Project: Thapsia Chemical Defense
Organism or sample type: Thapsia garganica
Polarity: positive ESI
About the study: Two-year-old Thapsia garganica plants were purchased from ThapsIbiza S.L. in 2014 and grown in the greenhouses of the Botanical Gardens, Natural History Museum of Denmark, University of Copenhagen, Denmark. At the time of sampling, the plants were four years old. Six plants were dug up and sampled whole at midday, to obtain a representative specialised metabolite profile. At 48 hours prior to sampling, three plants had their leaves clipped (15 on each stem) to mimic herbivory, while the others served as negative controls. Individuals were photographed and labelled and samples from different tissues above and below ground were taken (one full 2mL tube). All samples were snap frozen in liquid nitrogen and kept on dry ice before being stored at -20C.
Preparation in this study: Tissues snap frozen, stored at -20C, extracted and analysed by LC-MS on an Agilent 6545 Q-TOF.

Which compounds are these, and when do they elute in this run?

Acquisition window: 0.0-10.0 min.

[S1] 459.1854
1. 195.1340=5 C10H20NaO2+
2. 208.0284=3
3. 211.1297=4 C10H20NaO3+
4. 227.0528=5 C8H12NaO6+
5. 243.0477=3 C8H12NaO7+
6. 245.0642=3 C10H13O7+
7. 287.0374=50 C9H12NaO9+
8. 289.0533=20
9. 415.1922=20 C18H32NaO9+ (loss of CO2)
10. 459.1830=100 precursor
ID: Likely formula C19H32O11 ([M+Na]+, ion C19H32NaO11+). Estimated probability 0.95. RT = 1.3 min

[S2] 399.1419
1. 175.1072=5
2. 183.0647=4 C9H11O4+
3. 231.0263=10 C10H8NaO5+
4. 249.0372=4 C10H10NaO6+
5. 323.1252=11
6. 355.1523=13 C19H24NaO5+ (loss of CO2)
7. 366.1436=8
8. 367.1142=23 C19H20NaO6+ (loss of CH4O)
9. 382.1396=5 C20H23NaO6+•
10. 399.1404=100 precursor
ID: Likely formula C20H24O7 ([M+Na]+, ion C20H24NaO7+). Estimated probability 0.96. RT = 2.0 min

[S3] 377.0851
1. 70.0649=1
2. 163.0380=5 C9H7O3+ caffeoyl acylium
3. 179.0311=2 C7H8NaO4+
4. 185.0202=11 C9H6NaO3+
5. 197.0423=3 C7H10NaO5+
6. 203.0293=2
7. 215.0530=20 C7H12NaO6+
8. 331.0794=2
9. 359.0733=9 C16H16NaO8+ (loss of H2O)
10. 377.0846=100 precursor
ID: [M+Na]+, C16H18O9, O=C(C=Cc1ccc(O)c(O)c1)OC1CC(O)(C(=O)O)CC(O)C1O, Chlorogenic Acid [level 2]. Class: Organic oxygen compounds / Organooxygen compounds. RT = 1.1 min

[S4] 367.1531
1. 175.1096=1
2. 186.9698=1
3. 214.0255=2
4. 215.0309=52 C10H8NaO4+
5. 215.1029=1
6. 216.0336=3
7. 307.2651=1
8. 308.2656=2
9. 336.2630=2
10. 367.1508=100 precursor
ID: Likely formula C20H24O5 ([M+Na]+, ion C20H24NaO5+). Likely class: Coumarins and derivatives. Estimated probability 0.96. RT = 2.0 min.
Candidates for C20H24O5 [M+Na]+, with the chance of each: COc1cc2ccc(=O)oc2cc1OCC=C(C)CCC=C(C)CO 8%; C=C(C)C(O)CCC(C)=CCOc1cc2oc(=O)ccc2cc1OC 4%; COc1c(OCC=C(C)CCC2OC2(C)C)ccc2ccc(=O)oc12 3%; not listed 85%

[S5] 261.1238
1. 41.0383=12 C3H5+
2. 43.0539=21 C3H7+
3. 70.0644=33 C4H8N+
4. 82.0282=10 C4H4NO+
5. 115.0546=9 C9H7+
6. 128.0477=13
7. 130.0647=100 C9H8N+
8. 132.0441=23 C8H6NO+
9. 142.0641=9 C10H8N+
10. 158.0592=23 C10H8NO+
ID: Likely formula C14H16N2O3 ([M+H]+, ion C14H17N2O3+). Estimated probability 0.91. RT = 0.9 min

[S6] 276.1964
1. 55.0537=29 C4H7+
2. 93.0692=35 C7H9+
3. 107.0857=31 C8H11+
4. 119.0849=33 C9H11+
5. 121.1013=31 C9H13+
6. 132.0799=32 C9H10N+
7. 146.0965=32 C10H12N+
8. 188.1429=64 C13H18N+ (loss of C4H8O2)
9. 216.1742=100 C15H22N+ (loss of C2H4O2)
10. 276.1960=62 precursor
ID: Composition C17H26NO2+; not identified further. Estimated probability 0.98. RT = 1.4 min

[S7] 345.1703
1. 145.1001=6 C11H13+
2. 197.1321=16 C15H17+
3. 211.1474=52 C16H19+
4. 239.1429=29 C17H19O+
5. 257.1535=6 C17H21O2+ (loss of C3H4O3)
6. 271.1691=100 C18H23O2+ (loss of C2H2O3)
7. 285.1473=12 C18H21O3+ (loss of C2H4O2)
8. 299.1641=13 C19H23O3+ (loss of CH2O2)
9. 313.1421=17 C19H21O4+ (loss of CH4O)
10. 327.1586=20 C20H23O4+ (loss of H2O)
ID: Best ion formula, uncertain: C20H25O5+. Estimated probability 0.76. RT = 2.0 min

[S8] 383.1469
1. 159.0779=4
2. 214.0230=14 C10H7NaO4+•
3. 215.0313=28 C10H8NaO4+
4. 291.1013=2
5. 351.1203=100 C19H20NaO5+ (loss of CH4O)
6. 351.2137=3
7. 352.1237=4
ID: Likely formula C20H24O6 ([M+Na]+, ion C20H24NaO6+). Estimated probability 0.97. RT = 2.1 min

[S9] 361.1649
1. 183.1165=19 C14H15+
2. 197.1325=41 C15H17+
3. 209.0963=34 C15H13O+
4. 225.1275=31 C16H17O+
5. 241.1221=63 C16H17O2+
6. 271.1327=21 C17H19O3+ (loss of C3H6O3)
7. 283.1331=100 C18H19O3+ (loss of C2H6O3)
8. 285.1487=27 C18H21O3+ (loss of C2H4O3)
9. 299.1276=43 C18H19O4+ (loss of C2H6O2)
10. 329.1392=22 C19H21O5+ (loss of CH4O)
ID: Likely formula C20H24O6 ([M+H]+, ion C20H25O6+). Estimated probability 0.95. RT = 1.8 min

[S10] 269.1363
1. 59.0476=41
2. 91.0531=100 C7H7+
3. 91.1049=3
4. 165.0675=40
ID: Likely formula C12H22O5 ([M+Na]+, ion C12H22NaO5+). This ion alone may not settle the call. Estimated probability 0.91. RT = 1.6 min

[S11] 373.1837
1. 145.0282=5 C9H5O2+
2. 164.0414=5
3. 193.1202=12 C10H18NaO2+
4. 195.1348=12 C10H20NaO2+
5. 201.0363=18 C6H10NaO6+
6. 203.0524=12 C6H12NaO6+
7. 208.0391=2
8. 211.0560=5 C8H12NaO5+
9. 311.1078=4
10. 373.1837=100 precursor
ID: Likely formula C16H30O8 ([M+Na]+, ion C16H30NaO8+). Likely class: Fatty Acyls. Estimated probability 0.94. RT = 0.8 min

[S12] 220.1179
1. 43.0172=19 C2H3O+
2. 59.0497=16 C3H7O+
3. 69.0701=22 C5H9+
4. 72.0446=31 C3H6NO+
5. 83.0505=14
6. 90.0546=100 C3H8NO2+
7. 98.0234=23 C4H4NO2+
8. 142.0853=28 C7H12NO2+ (loss of C2H6O3)
9. 184.0941=18
10. 202.1066=17 C9H16NO4+ (loss of H2O)
ID: Tentative: pantothenic acid (C9H17NO5, [M+H]+), CC(C)(CO)C(O)C(=O)NCCC(=O)O, or a close isomer. Class: Organic oxygen compounds > Organooxygen compounds. RT = 0.6 min

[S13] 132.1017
1. 41.0382=81 C3H5+ (loss of C3H9NO2)
2. 43.0541=61 C3H7+ (loss of C3H7NO2)
3. 44.0492=100 C2H6N+ (loss of C4H8O2)
4. 45.0327=7 C2H5O+ (loss of C4H9NO)
5. 55.0174=6 C3H3O+ (loss of C3H11NO)
6. 55.0530=6
7. 56.0493=38 C3H6N+ (loss of C3H8O2)
8. 57.0573=22
9. 69.0699=8 C5H9+ (loss of CH5NO2)
10. 90.9023=5
ID: Likely formula C6H13NO2 ([M+H]+, ion C6H14NO2+). Likely class: Carboxylic acids and derivatives. Estimated probability 1.00. RT = 0.5 min.
Candidates for C6H13NO2 [M+H]+, with the chance of each: Leucine, CC(C)CC(N)C(=O)O 40%; Isoleucine, CCC(C)C(N)C(=O)O 20%; not listed 40%

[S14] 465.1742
1. 61.0276=5 C2H5O2+
2. 127.0372=3 C4H8NaO3+
3. 185.0906=5
4. 197.0939=3 C12H14NaO+
5. 203.0517=20 C6H12NaO6+
6. 238.9603=4
7. 241.1203=21 C14H18NaO2+
8. 285.1090=10 C15H18NaO4+
9. 301.1409=4 C16H22NaO4+
10. 465.1739=100 precursor
ID: Likely formula C21H30O10 ([M+Na]+, ion C21H30NaO10+). Estimated probability 0.90. RT = 0.9 min

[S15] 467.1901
1. 201.0342=4
2. 203.0524=52 C6H12NaO6+
3. 213.0744=5 C10H13O5+
4. 216.9749=4
5. 251.1042=9
6. 259.0622=4
7. 269.1147=14 C15H18NaO3+
8. 287.1254=13 C15H20NaO4+
9. 448.1432=4
10. 467.1886=100 precursor
ID: Likely formula C21H32O10 ([M+Na]+, ion C21H32NaO10+). Estimated probability 0.93. RT = 1.0 min

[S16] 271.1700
1. 169.1004=12 C13H13+
2. 170.1089=6
3. 171.1162=4
4. 181.1007=5 C14H13+ (loss of C4H10O2)
5. 182.1085=10
6. 183.1165=12 C14H15+ (loss of C4H8O2)
7. 191.1076=3
8. 196.1242=23 C15H16+•
9. 197.1320=7 C15H17+ (loss of C3H6O2)
10. 211.1482=100 C16H19+ (loss of C2H4O2)
ID: Best ion formula, uncertain: C18H23O2+. Estimated probability 0.66. RT = 1.9 min

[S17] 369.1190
1. 57.0325=5
2. 85.0289=6
3. 89.0374=23 C7H5+
4. 91.0536=5 C7H7+
5. 105.0674=7
6. 117.0326=83 C8H5O+
7. 134.0351=13 C8H6O2+•
8. 145.0277=100 C9H5O2+
9. 149.0584=28 C9H9O2+
10. 177.0542=25 C10H9O3+
ID: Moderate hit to 3-O-Feruloylquinic acid, COc1cc(C=CC(=O)OC2CC(O)(C(=O)O)CC(O)C2O)ccc1O; C17H20O9 as [M+H]+. The formula is firmer than the structure. Ambiguous: Methyl chlorogenate (COC(=O)C1(O)CC(O)C(O)C(OC(=O)C=Cc2ccc(O)c(O)c2)C1) fits too. Class: Organic oxygen compounds / Organooxygen compounds. RT = 1.4 min

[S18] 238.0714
1. 75.0227=9
2. 91.0531=34 C7H7+
3. 101.0373=28
4. 118.0653=21 C8H8N+
5. 120.0444=28 C7H6NO+
6. 128.0495=36 C9H6N+
7. 136.0766=16
8. 146.0598=100 C9H8NO+ (loss of C2H4O4)
9. 148.0387=39 C8H6NO2+ (loss of C3H6O3)
10. 156.0430=12
ID: Likely formula C11H11NO5 ([M+H]+, ion C11H12NO5+). Estimated probability 0.93. RT = 0.7 min

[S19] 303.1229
1. 77.0377=17 C6H5+
2. 91.0529=6
3. 122.0353=18 C7H6O2+•
4. 133.0280=100 C8H5O2+
5. 137.0595=26 C8H9O2+
6. 149.0594=10 C9H9O2+
7. 150.0300=18 C8H6O3+•
8. 178.0261=59 C9H6O4+•
9. 179.0295=4
10. 193.0489=34 C10H9O4+
ID: Likely formula C17H18O5 ([M+H]+, ion C17H19O5+). Likely class: Coumarins and derivatives. Estimated probability 0.94. RT = 2.1 min.
Candidates for C17H18O5 [M+H]+, with the chance of each: COc1cc2ccc(=O)oc2cc1OCC=C(C)CCC=O (in silico) 15%; not listed 85%
